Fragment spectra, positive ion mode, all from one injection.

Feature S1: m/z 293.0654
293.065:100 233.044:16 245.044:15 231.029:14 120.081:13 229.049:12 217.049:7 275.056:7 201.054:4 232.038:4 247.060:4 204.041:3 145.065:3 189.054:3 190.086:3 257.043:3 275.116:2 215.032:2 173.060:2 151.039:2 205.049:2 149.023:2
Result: Peaks explained: 245.044 C13H9O5+, 233.044 C12H9O5+. Ion C14H13O7+; neutral C14H12O7, RDBE 9; structure open. RT = 2.5 min

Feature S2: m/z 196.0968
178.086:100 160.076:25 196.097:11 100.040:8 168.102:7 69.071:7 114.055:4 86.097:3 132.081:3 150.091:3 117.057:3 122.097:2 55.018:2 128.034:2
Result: Likely formula C10H13NO3 ([M+H]+, ion C10H14NO3+). Confidence 0.79. RT = 2.5 min.
Structure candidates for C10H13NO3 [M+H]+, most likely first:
10% CCCNc1c(O)cccc1C(=O)O
4% 2-(4-hydroxyanilino)butanoic acid, CCC(Nc1ccc(O)cc1)C(=O)O
86% something else

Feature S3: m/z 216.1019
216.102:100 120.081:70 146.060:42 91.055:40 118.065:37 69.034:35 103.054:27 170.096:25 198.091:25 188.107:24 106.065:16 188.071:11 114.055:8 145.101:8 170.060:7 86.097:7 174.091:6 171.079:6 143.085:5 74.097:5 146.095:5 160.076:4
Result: The ion is C13H14NO2+. Confidence 1.00. RT = 2.4 min

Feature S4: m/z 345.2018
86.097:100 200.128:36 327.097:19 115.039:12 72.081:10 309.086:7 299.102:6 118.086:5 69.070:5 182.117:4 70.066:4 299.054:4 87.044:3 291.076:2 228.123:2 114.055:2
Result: Likely formula C16H28N2O6 ([M+H]+, ion C16H29N2O6+). Class: Carboxylic acids and derivatives. Confidence 0.96. RT = 2.5 min

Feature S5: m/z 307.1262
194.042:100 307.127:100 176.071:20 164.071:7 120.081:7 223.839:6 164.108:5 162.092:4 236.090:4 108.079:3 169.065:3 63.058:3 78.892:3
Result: Likely formula C13H20N2O5 ([M+Na]+, ion C13H20N2NaO5+). Class: Carboxylic acids and derivatives. Confidence 0.91. RT = 2.5 min.
Structure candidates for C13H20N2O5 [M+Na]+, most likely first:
13% CCC(C)C(NC(=O)CCN1C(=O)CCC1=O)C(=O)O
6% CCC(C)C(NC(=O)CCc1cc(OC)no1)C(=O)O
81% something else

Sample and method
Organisms in the study include: Botrytis cinerea, Bacillus subtilis
Acquired on: Q Exactive HF
Method: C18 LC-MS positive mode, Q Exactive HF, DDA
Title: Botrytis-Bacillus - Interaction
